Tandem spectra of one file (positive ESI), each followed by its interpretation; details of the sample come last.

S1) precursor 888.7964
- 888.8000 / 1000 C56H106NO6+ (precursor)
- 871.7742 / 52 C56H103O6+ loss of NH3
- 870.8610 / 68
- 853.7617 / 7
- 631.5706 / 9
- 617.5508 / 11 C40H73O4+
- 615.5349 / 85 C40H71O4+
- 614.6270 / 11 C42H80NO+
- 605.5507 / 17 C39H73O4+
- 603.5305 / 86
- 601.5177 / 204 C39H69O4+
- 593.5475 / 15
- 591.5339 / 262 C38H71O4+
- 589.5186 / 257 C38H69O4+
- 587.5031 / 47 C38H67O4+
- 577.5156 / 43
- 575.5037 / 57 C37H67O4+
- 573.4879 / 10
- 565.5189 / 10
- 339.2887 / 8
- 264.2692 / 10
- 263.2370 / 8
Result: Level 3: TG 53:3 | C56H102O6 | [M+NH4]+. RT = 637 s

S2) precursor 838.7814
- 838.7824 / 1000 C52H104NO6+ (precursor)
- 836.0714 / 11
- 593.5550 / 17
- 579.5334 / 152 C37H71O4+
- 577.6831 / 6
- 565.5186 / 561 C36H69O4+
- 563.7078 / 7
- 551.5009 / 264 C35H67O4+
- 537.4884 / 206 C34H65O4+
- 523.4741 / 8
- 239.2359 / 11
Result: Lipid: TG 49:0 (C52H100O6, [M+NH4]+). RT = 643 s

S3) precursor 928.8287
- 928.8287 / 1000 C59H110NO6+ (precursor)
- 925.8521 / 9
- 911.8043 / 126 C59H107O6+ loss of NH3
- 893.7916 / 16 C59H105O5+ loss of H2O + NH3
- 655.5641 / 39 C43H75O4+
- 633.5783 / 29
- 631.5645 / 285 C41H75O4+
- 629.5490 / 249 C41H73O4+
- 627.5312 / 80
- 605.5479 / 47 C39H73O4+
- 603.5333 / 60 C39H71O4+
- 601.5177 / 170 C39H69O4+
- 599.5005 / 92
- 579.5351 / 9
- 577.5172 / 23 C37H69O4+
- 575.5000 / 8
- 573.4860 / 7
- 339.2907 / 6
- 263.2365 / 7
Result: triacylglycerol; TG 56:4; C59H106O6; [M+NH4]+. RT = 644 s

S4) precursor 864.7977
- 864.7996 / 1000 C54H106NO6+ (precursor)
- 862.0560 / 5
- 619.5592 / 7
- 607.5688 / 17 C39H75O4+
- 605.5486 / 56 C39H73O4+
- 593.5482 / 16 C38H73O4+
- 591.5333 / 287 C38H71O4+
- 579.5336 / 52 C37H71O4+
- 577.5164 / 239
- 565.5173 / 273 C36H69O4+
- 563.5034 / 106 C36H67O4+
- 551.5032 / 28 C35H67O4+
- 549.4837 / 9
- 537.4851 / 6
Result: Level 3: TG 51:1 | C54H102O6 | [M+NH4]+. RT = 646 s

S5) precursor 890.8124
- 890.8160 / 1000 C56H108NO6+ (precursor)
- 887.9424 / 8
- 873.7886 / 21 C56H105O6+ loss of NH3
- 631.5656 / 16
- 619.5668 / 8
- 617.5493 / 155 C40H73O4+
- 605.5490 / 50 C39H73O4+
- 603.5342 / 270 C39H71O4+
- 593.5492 / 197 C38H73O4+
- 591.5342 / 415 C38H71O4+
- 589.5179 / 161 C38H69O4+
- 577.5180 / 93 C37H69O4+
- 575.5026 / 83 C37H67O4+
- 563.5005 / 13
- 561.4890 / 10
- 265.2522 / 5
- 263.2368 / 6
Result: triacylglycerol; TG 53:2; C56H104O6; [M+NH4]+. RT = 647 s

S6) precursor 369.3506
- 369.3521 / 1000 C27H45+ (precursor)
- 287.2736 / 41 C21H35+ loss of C6H10
- 273.2585 / 32 C20H33+ loss of C7H12
- 259.2421 / 47 C19H31+
- 257.2269 / 48 C19H29+
- 243.2111 / 56 C18H27+
- 233.2267 / 35 C17H29+
- 215.1797 / 56 C16H23+
- 203.1795 / 38 C15H23+
- 201.1639 / 30 C15H21+
- 189.1638 / 38 C14H21+
- 175.1486 / 69 C13H19+
- 161.1329 / 176 C12H17+
- 149.1324 / 60 C11H17+
- 147.1173 / 139 C11H15+
- 135.1176 / 93 C10H15+
- 133.1018 / 45 C10H13+
- 121.1021 / 30 C9H13+
- 119.0861 / 38 C9H11+
- 109.1021 / 36 C8H13+
- 95.0868 / 46 C7H11+
- 81.0716 / 34
Result: Ion formula C27H45+; adduct and structure open. Class: Steroids and steroid derivatives. (p = 1.00). RT = 648 s

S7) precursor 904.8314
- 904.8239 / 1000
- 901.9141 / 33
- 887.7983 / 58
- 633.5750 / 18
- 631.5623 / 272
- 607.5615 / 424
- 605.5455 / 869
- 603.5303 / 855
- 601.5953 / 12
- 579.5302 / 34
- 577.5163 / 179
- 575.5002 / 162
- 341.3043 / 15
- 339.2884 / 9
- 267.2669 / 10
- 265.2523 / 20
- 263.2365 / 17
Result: Lipid: TG 54:2 (C57H106O6, [M+NH4]+). RT = 654 s

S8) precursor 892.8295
- 892.8299 / 1000 C56H110NO6+ (precursor)
- 875.7944 / 6
- 875.7189 / 6
- 857.7041 / 14
- 845.6691 / 9
- 827.6620 / 11
- 647.5980 / 9
- 635.5944 / 9
- 633.5791 / 14 C41H77O4+
- 621.5797 / 19 C40H77O4+
- 619.5647 / 143 C40H75O4+
- 607.5658 / 22 C39H75O4+
- 605.5493 / 136 C39H73O4+
- 593.5480 / 258 C38H73O4+
- 591.5330 / 198 C38H71O4+
- 579.5327 / 32 C37H71O4+
- 577.5184 / 108 C37H69O4+
- 565.5160 / 16
- 563.5023 / 18 C36H67O4+
- 549.4872 / 13 C35H65O4+
Result: Lipid: TG 53:1 (C56H106O6, [M+NH4]+). RT = 659 s

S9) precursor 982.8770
- 982.8754 / 1000 C63H116NO6+ (precursor)
- 965.8495 / 103 C63H113O6+ loss of NH3
- 965.7390 / 11
- 947.8367 / 10
- 709.6124 / 8 C47H81O4+
- 687.6248 / 51
- 685.6097 / 206
- 683.5947 / 32 C45H79O4+
- 661.6102 / 15 C43H81O4+
- 659.5908 / 6
- 625.5193 / 5
- 601.5215 / 6
- 599.5001 / 127
- 597.4861 / 21 C39H65O4+
Result: Level 3: TG 60:5 | C63H112O6 | [M+NH4]+. RT = 660 s

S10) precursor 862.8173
- 862.8181 / 1000 C55H108NO5+ (precursor)
- 860.0786 / 10
- 845.8525 / 7
- 845.7894 / 158
- 827.8455 / 10
- 617.5776 / 9
- 605.5553 / 8
- 605.5324 / 11
- 603.5325 / 79
- 593.5776 / 8
- 591.5654 / 57
- 589.5536 / 551 C39H73O3+
- 587.6849 / 9
- 577.5364 / 8
- 577.5139 / 68
- 575.5026 / 83
- 565.5542 / 676 C37H73O3+
- 563.5366 / 336
- 561.5255 / 172 C37H69O3+
- 537.5220 / 11
- 535.5184 / 12
- 341.2935 / 11
Result: Best ion formula, uncertain: C55H108NO5+. RT = 662 s

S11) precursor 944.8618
- 944.8617 / 1000 C60H114NO6+ (precursor)
- 927.8321 / 36
- 909.8199 / 7
- 857.7296 / 10
- 687.6268 / 12 C45H83O4+
- 685.6119 / 15 C45H81O4+
- 673.6115 / 25 C44H81O4+
- 671.5937 / 44
- 661.6115 / 8
- 659.5938 / 7
- 649.6125 / 26 C42H81O4+
- 647.5959 / 203 C42H79O4+
- 645.5792 / 151 C42H77O4+
- 643.5630 / 10
- 631.5654 / 7
- 617.5486 / 7
- 603.5356 / 8
- 601.5145 / 143
- 587.5016 / 9 C38H67O4+
- 575.5037 / 30 C37H67O4+
- 573.4860 / 36 C37H65O4+
- 561.4879 / 17 C36H65O4+
Result: Lipid: TG 57:3 (C60H110O6, [M+NH4]+). RT = 662 s

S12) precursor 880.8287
- 880.8276 / 1000 C55H110NO6+ (precursor)
- 878.0055 / 9
- 635.5946 / 15
- 607.5640 / 462 C39H75O4+
- 593.5481 / 30
- 579.5328 / 796 C37H71O4+
- 551.5011 / 96 C35H67O4+
- 523.4711 / 10
Result: Lipid: TG 52:0 (C55H106O6, [M+NH4]+). RT = 664 s

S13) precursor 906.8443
- 906.8449 / 1000 C57H112NO6+ (precursor)
- 903.9315 / 7
- 889.8234 / 11
- 661.6085 / 13
- 635.5901 / 17
- 633.5793 / 163 C41H77O4+
- 607.5635 / 325 C39H75O4+
- 605.5485 / 456 C39H73O4+
- 579.5318 / 47
- 577.5153 / 130
- 551.5009 / 11
- 549.4865 / 15
Result: triacylglycerol; TG 54:1; C57H108O6; [M+NH4]+. Sum composition; the individual chains are not resolved. RT = 667 s

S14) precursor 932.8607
- 932.8594 / 1000 C59H114NO6+ (precursor)
- 929.8572 / 10
- 915.8346 / 15 C59H111O6+ loss of NH3
- 687.6257 / 14 C45H83O4+
- 661.6111 / 24 C43H81O4+
- 659.5957 / 199 C43H79O4+
- 635.5957 / 238 C41H79O4+
- 633.5803 / 223 C41H77O4+
- 631.5648 / 142 C41H75O4+
- 607.5617 / 7
- 605.5477 / 72 C39H73O4+
- 603.5333 / 152 C39H71O4+
- 577.5173 / 34 C37H69O4+
- 575.5020 / 175 C37H67O4+
- 549.4896 / 12 C35H65O4+
- 547.4700 / 15 C35H63O4+
- 263.2358 / 7
Result: [M+NH4]+ of TG 56:2, C59H110O6 (rule-based lipid annotation). Only the total of carbons and double bonds is known. RT = 667 s

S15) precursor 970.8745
- 970.8761 / 1000 C62H116NO6+ (precursor)
- 953.8549 / 65 C62H113O6+ loss of NH3
- 953.8238 / 30
- 953.7851 / 32
- 937.8148 / 45
- 935.8552 / 16
- 845.5275 / 12
- 791.5507 / 7
- 713.6369 / 9
- 675.6234 / 31
- 673.6121 / 241 C44H81O4+
- 671.5956 / 42 C44H79O4+
- 649.6124 / 50 C42H81O4+
- 627.5421 / 10
- 599.5051 / 158 C39H67O4+
- 584.4314 / 12
- 571.4744 / 11 C37H63O4+
- 525.4681 / 8
- 371.3598 / 9
- 370.3541 / 55
- 369.3494 / 49
- 287.2403 / 9
Result: [M+NH4]+ of TG 59:4, C62H112O6 (rule-based lipid annotation). RT = 667 s

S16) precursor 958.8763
- 958.8753 / 1000 C61H116NO6+ (precursor)
- 955.7733 / 6
- 941.8497 / 54 C61H113O6+ loss of NH3
- 923.8323 / 6
- 687.6247 / 26
- 685.6111 / 113 C45H81O4+
- 663.6266 / 12 C43H83O4+
- 661.6110 / 273 C43H81O4+
- 659.5966 / 174 C43H79O4+
- 657.5804 / 19 C43H77O4+
- 631.5632 / 12 C41H75O4+
- 629.5496 / 13 C41H73O4+
- 603.5302 / 21
- 601.5169 / 155 C39H69O4+
- 575.5013 / 112 C37H67O4+
- 573.4875 / 26 C37H65O4+
- 547.4717 / 6
- 263.2388 / 6
Result: triacylglycerol; TG 58:3; C61H112O6; [M+NH4]+. RT = 669 s

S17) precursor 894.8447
- 894.8460 / 1000 C56H112NO6+ (precursor)
- 847.6970 / 6
- 829.6579 / 8
- 649.6093 / 41
- 635.5930 / 30
- 621.5809 / 215 C40H77O4+
- 607.5632 / 338
- 593.5456 / 93
- 579.5323 / 201 C37H71O4+
- 565.5189 / 21 C36H69O4+
- 551.5029 / 80 C35H67O4+
- 537.4871 / 22 C34H65O4+
- 523.4692 / 20
- 509.4623 / 9
- 253.2534 / 5
Result: Lipid: TG 53:0 (C56H108O6, [M+NH4]+). RT = 672 s

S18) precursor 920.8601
- 920.8623 / 1000 C58H114NO6+ (precursor)
- 903.8478 / 10
- 675.6288 / 18 C44H83O4+
- 663.6259 / 6
- 661.6068 / 27 C42H79NO4+•
- 649.6113 / 39 C42H81O4+
- 647.5965 / 201 C42H79O4+
- 635.5955 / 16 C41H79O4+
- 633.5811 / 17 C41H77O4+
- 621.5791 / 241 C40H77O4+
- 619.5665 / 70 C40H75O4+
- 605.5479 / 43 C39H73O4+
- 593.5487 / 14 C38H73O4+
- 591.5325 / 17 C38H71O4+
- 579.5317 / 7
- 577.5173 / 141 C37H69O4+
- 563.5027 / 23 C36H67O4+
- 551.5024 / 14 C35H67O4+
- 549.4891 / 37 C35H65O4+
- 537.4897 / 10 C34H65O4+
Result: Level 3: TG 55:1 | C58H110O6 | [M+NH4]+. RT = 673 s

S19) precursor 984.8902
- 984.8924 / 1000 C63H118NO6+ (precursor)
- 981.7268 / 9
- 967.8651 / 115 C63H115O6+ loss of NH3
- 949.8576 / 10
- 713.6398 / 6
- 711.6243 / 16
- 689.6395 / 50
- 687.6273 / 303 C45H83O4+
- 685.6089 / 59
- 661.6108 / 6
- 601.5171 / 38 C39H69O4+
- 599.5019 / 172 C39H67O4+
- 573.4838 / 17
- 425.3980 / 5
- 263.2366 / 7
Result: triacylglycerol; TG 60:4; C63H114O6; [M+NH4]+. RT = 673 s

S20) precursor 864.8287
- 864.8368 / 901 C55H110NO5+ (precursor)
- 847.8066 / 221
- 829.8248 / 15
- 619.6080 / 51 C41H79O3+
- 607.5615 / 11
- 605.5511 / 51
- 605.5332 / 31
- 593.5876 / 82 C39H77O3+
- 591.6249 / 10
- 591.5702 / 1000 C39H75O3+
- 579.5590 / 48
- 579.5341 / 46 C37H71O4+
- 579.4842 / 12
- 577.5120 / 207
- 565.5532 / 780 C37H73O3+
- 563.5427 / 224 C37H71O3+
- 563.5162 / 49
- 549.4995 / 13
- 535.5027 / 15
- 313.2709 / 14
Result: Best ion formula, uncertain: C55H110NO5+. RT = 675 s

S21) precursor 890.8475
- 890.8497 / 1000 C57H112NO5+ (precursor)
- 873.9017 / 17
- 873.8242 / 149 C57H109O5+ loss of NH3
- 873.7651 / 13
- 873.5762 / 8
- 855.8892 / 8
- 855.8677 / 11
- 855.7604 / 9
- 619.6011 / 42 C41H79O3+
- 617.5844 / 472 C41H77O3+
- 617.4854 / 8
- 605.5616 / 17
- 605.5413 / 23
- 603.5310 / 79
- 593.5848 / 746 C39H77O3+
- 591.5717 / 310 C39H75O3+
- 589.5543 / 204 C39H73O3+
- 577.5232 / 20
- 575.5001 / 101
- 565.5565 / 20
- 563.5399 / 28
- 561.5227 / 11
Result: Best ion formula, uncertain: C57H112NO5+. RT = 677 s

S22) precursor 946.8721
- 946.8764 / 1000 C60H116NO6+ (precursor)
- 929.8493 / 9
- 701.6417 / 8
- 689.6434 / 21 C45H85O4+
- 687.6266 / 16 C45H83O4+
- 675.6266 / 14 C44H83O4+
- 673.6116 / 158 C44H81O4+
- 663.6298 / 6
- 659.5959 / 7
- 649.6115 / 230 C42H81O4+
- 647.5972 / 38 C42H79O4+
- 645.5806 / 20 C42H77O4+
- 603.5329 / 29 C39H71O4+
- 589.5175 / 7
- 577.5215 / 6
- 575.5017 / 181 C37H67O4+
- 561.4864 / 18 C36H65O4+
- 547.4727 / 9
- 263.2378 / 7
Result: [M+NH4]+ of TG 57:2, C60H112O6 (rule-based lipid annotation). RT = 678 s

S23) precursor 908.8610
- 908.8609 / 1000 C57H114NO6+ (precursor)
- 663.6232 / 39
- 649.6199 / 11
- 635.5947 / 399 C41H79O4+
- 607.5616 / 284
- 579.5330 / 116 C37H71O4+
- 551.5019 / 158 C35H67O4+
- 537.5070 / 5
- 523.4728 / 31 C33H63O4+
Result: Level 3: TG 54:0 | C57H110O6 | [M+NH4]+. RT = 679 s

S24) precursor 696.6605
- 696.6641 / 485 C47H86NO2+ (precursor)
- 581.5372 / 240
- 581.5112 / 13
- 397.3984 / 51
- 397.3817 / 329 C29H49+
- 396.1039 / 32
- 395.3689 / 42 C29H47+
- 369.3514 / 1000 C27H45+
- 261.2713 / 34
- 243.2184 / 37
- 215.1836 / 54
- 161.1367 / 34
- 135.1204 / 18
Result: Fragments are those of a cholesteryl ester. Mass fits CE 20:1, C47H82O2, as [M+NH4]+. RT = 682 s

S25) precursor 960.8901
- 960.8915 / 1000 C61H118NO6+ (precursor)
- 943.8639 / 13
- 689.6393 / 19
- 687.6255 / 210 C45H83O4+
- 663.6266 / 242 C43H83O4+
- 661.6106 / 154 C43H81O4+
- 659.5942 / 59
- 631.5643 / 6
- 603.5309 / 87
- 577.5161 / 48
- 575.5022 / 201 C37H67O4+
- 263.2364 / 7
Result: [M+NH4]+ of TG 58:2, C61H114O6 (rule-based lipid annotation). RT = 682 s

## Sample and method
Source: Rattus norvegicus
Method: reversed phase LC-QTOF
Treatment: caloric restriction 40%
Material: plasma
Feeding state: Fed
Time: 52 weeks of diet
Genotype: high capacity runner
Title: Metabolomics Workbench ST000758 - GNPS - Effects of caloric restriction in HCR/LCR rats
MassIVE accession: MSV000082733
